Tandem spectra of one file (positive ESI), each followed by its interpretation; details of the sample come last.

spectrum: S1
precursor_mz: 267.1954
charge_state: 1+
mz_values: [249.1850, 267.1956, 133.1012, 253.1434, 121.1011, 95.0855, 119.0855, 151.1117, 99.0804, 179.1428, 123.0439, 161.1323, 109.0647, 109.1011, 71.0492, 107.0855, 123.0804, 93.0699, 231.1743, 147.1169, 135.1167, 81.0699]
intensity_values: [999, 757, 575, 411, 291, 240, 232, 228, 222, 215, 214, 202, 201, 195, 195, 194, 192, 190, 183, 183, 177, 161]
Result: Ion formula C16H27O3+; adduct and structure open. Elutes at 1183 s.
Assigned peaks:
267.1956 C16H27O3+ precursor
249.1850 C16H25O2+ loss of H2O
231.1743 C16H23O+ loss of 2 H2O
179.1428 C12H19O+ loss of C4H8O2
161.1323 C12H17+
151.1117 C10H15O+
147.1169 C11H15+
135.1167 C10H15+
133.1012 C10H13+
123.0804 C8H11O+
123.0439 C7H7O2+
119.0855 C9H11+
109.1011 C8H13+
109.0647 C7H9O+
107.0855 C8H11+
99.0804 C6H11O+
95.0855 C7H11+
93.0699 C7H9+
81.0699 C6H9+
71.0492 C4H7O+

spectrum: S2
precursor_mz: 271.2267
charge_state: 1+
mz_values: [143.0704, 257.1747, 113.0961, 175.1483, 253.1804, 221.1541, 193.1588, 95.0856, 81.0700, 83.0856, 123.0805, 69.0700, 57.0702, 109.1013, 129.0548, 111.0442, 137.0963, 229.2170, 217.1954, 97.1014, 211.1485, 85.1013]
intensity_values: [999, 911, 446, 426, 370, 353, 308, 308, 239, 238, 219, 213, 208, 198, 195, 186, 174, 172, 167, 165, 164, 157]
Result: Ion formula C16H31O3+; adduct and structure open. Elutes at 1194 s.
Assigned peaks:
229.2170 C14H29O2+ loss of C2H2O
217.1954 C16H25+ loss of 3 H2O
193.1588 C13H21O+ loss of C3H10O2
175.1483 C13H19+ loss of C3H12O3
143.0704 C7H11O3+
137.0963 C9H13O+
129.0548 C6H9O3+
123.0805 C8H11O+
113.0961 C7H13O+
111.0442 C6H7O2+
109.1013 C8H13+
97.1014 C7H13+
95.0856 C7H11+
85.1013 C6H13+
83.0856 C6H11+
81.0700 C6H9+
69.0700 C5H9+
57.0702 C4H9+

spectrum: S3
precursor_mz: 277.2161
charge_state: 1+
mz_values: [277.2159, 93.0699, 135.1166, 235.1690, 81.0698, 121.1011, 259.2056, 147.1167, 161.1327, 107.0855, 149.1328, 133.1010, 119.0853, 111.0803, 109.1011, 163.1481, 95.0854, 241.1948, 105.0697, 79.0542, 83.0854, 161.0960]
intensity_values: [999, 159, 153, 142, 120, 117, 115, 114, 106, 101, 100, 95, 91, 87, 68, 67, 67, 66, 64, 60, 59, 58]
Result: Ion formula C18H29O2+; adduct and structure open. Elutes at 1180 s.
Assigned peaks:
277.2159 C18H29O2+ precursor
259.2056 C18H27O+ loss of H2O
241.1948 C18H25+ loss of 2 H2O
235.1690 C15H23O2+ loss of C3H6
163.1481 C12H19+
161.1327 C12H17+
161.0960 C11H13O+
149.1328 C11H17+
147.1167 C11H15+
135.1166 C10H15+
133.1010 C10H13+
119.0853 C9H11+
111.0803 C7H11O+
109.1011 C8H13+
107.0855 C8H11+
105.0697 C8H9+
95.0854 C7H11+
93.0699 C7H9+
83.0854 C6H11+
81.0698 C6H9+
79.0542 C6H7+

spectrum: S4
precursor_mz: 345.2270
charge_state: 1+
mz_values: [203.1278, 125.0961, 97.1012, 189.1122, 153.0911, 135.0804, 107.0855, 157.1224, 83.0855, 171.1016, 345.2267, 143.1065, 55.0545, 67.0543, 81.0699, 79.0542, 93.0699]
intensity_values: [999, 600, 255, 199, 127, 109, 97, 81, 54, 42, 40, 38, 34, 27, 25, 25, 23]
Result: Ion C18H33O6+, likely [M+H]+ of C18H32O6; structure open. Elutes at 1185 s.
Assigned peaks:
345.2267 C18H33O6+ precursor
203.1278 C10H19O4+
189.1122 C9H17O4+
171.1016 C9H15O3+
157.1224 C9H17O2+
153.0911 C9H13O2+
135.0804 C9H11O+
125.0961 C8H13O+
107.0855 C8H11+
97.1012 C7H13+
83.0855 C6H11+

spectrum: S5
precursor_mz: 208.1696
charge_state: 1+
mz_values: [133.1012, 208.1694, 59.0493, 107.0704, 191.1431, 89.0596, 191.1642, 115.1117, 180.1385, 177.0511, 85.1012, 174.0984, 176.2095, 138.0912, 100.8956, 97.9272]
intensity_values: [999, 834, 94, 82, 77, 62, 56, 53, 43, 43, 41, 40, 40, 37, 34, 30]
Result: Ion formula C13H22NO+; adduct and structure open. Elutes at 1179 s.
Assigned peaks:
208.1694 C13H22NO+ precursor
191.1431 C13H19O+ loss of NH3
180.1385 C11H18NO+ loss of C2H4
133.1012 C10H13+ loss of C3H9NO
115.1117 C7H15O+ loss of C6H7N
85.1012 C6H13+
59.0493 C3H7O+

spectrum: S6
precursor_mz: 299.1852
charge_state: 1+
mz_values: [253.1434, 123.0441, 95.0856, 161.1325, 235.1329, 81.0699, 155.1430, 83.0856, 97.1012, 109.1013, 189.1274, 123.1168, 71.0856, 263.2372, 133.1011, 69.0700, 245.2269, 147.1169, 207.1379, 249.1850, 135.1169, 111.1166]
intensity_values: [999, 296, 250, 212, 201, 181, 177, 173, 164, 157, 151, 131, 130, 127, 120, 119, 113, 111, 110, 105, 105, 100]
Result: Ion formula C16H27O5+; adduct and structure open. Elutes at 1185 s.
Assigned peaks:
253.1434 C14H21O4+ loss of C2H6O
235.1329 C14H19O3+ loss of C2H8O2
207.1379 C13H19O2+ loss of C3H8O3
189.1274 C13H17O+
161.1325 C12H17+
155.1430 C10H19O+
147.1169 C11H15+
135.1169 C10H15+
133.1011 C10H13+
123.1168 C9H15+
123.0441 C7H7O2+
111.1166 C8H15+
109.1013 C8H13+
97.1012 C7H13+
95.0856 C7H11+
83.0856 C6H11+
81.0699 C6H9+
71.0856 C5H11+
69.0700 C5H9+

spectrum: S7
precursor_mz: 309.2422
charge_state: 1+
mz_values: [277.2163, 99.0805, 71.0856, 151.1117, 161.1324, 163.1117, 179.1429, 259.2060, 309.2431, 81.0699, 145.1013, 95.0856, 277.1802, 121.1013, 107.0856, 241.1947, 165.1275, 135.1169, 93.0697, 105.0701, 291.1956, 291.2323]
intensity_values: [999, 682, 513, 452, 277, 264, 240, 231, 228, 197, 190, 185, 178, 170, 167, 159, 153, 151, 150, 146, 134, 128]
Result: Ion formula C19H33O3+; adduct and structure open. Class: Fatty Acyls. Elutes at 1186 s.
Assigned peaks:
309.2431 C19H33O3+ precursor
291.2323 C19H31O2+ loss of H2O
277.2163 C18H29O2+ loss of CH4O
259.2060 C18H27O+ loss of CH6O2
241.1947 C18H25+ loss of CH8O3
179.1429 C12H19O+
165.1275 C11H17O+
163.1117 C11H15O+
161.1324 C12H17+
151.1117 C10H15O+
145.1013 C11H13+
135.1169 C10H15+
107.0856 C8H11+
105.0701 C8H9+
99.0805 C6H11O+
95.0856 C7H11+
93.0697 C7H9+
81.0699 C6H9+
71.0856 C5H11+

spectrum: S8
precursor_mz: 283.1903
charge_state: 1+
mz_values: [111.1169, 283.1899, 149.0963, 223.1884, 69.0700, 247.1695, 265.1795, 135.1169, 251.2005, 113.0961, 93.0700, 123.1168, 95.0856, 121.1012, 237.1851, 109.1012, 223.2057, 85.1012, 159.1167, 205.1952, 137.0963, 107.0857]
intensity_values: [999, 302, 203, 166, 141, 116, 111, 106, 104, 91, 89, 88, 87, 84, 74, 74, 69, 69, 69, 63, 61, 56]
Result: Ion C16H27O4+, likely [M+H]+ of C16H26O4; structure open. Elutes at 1175 s.
Assigned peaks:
283.1899 C16H27O4+ precursor
265.1795 C16H25O3+ loss of H2O
247.1695 C16H23O2+ loss of 2 H2O
237.1851 C15H25O2+ loss of CH2O2
205.1952 C15H25+ loss of CH2O4
149.0963 C10H13O+
137.0963 C9H13O+
135.1169 C10H15+
123.1168 C9H15+
113.0961 C7H13O+
111.1169 C8H15+
109.1012 C8H13+
107.0857 C8H11+
95.0856 C7H11+
93.0700 C7H9+
85.1012 C6H13+
69.0700 C5H9+

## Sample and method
Source given for the study: environmental samples
Method: laboratory 24
Extract: PPL solid-phase extraction
Material: algae extract
Study: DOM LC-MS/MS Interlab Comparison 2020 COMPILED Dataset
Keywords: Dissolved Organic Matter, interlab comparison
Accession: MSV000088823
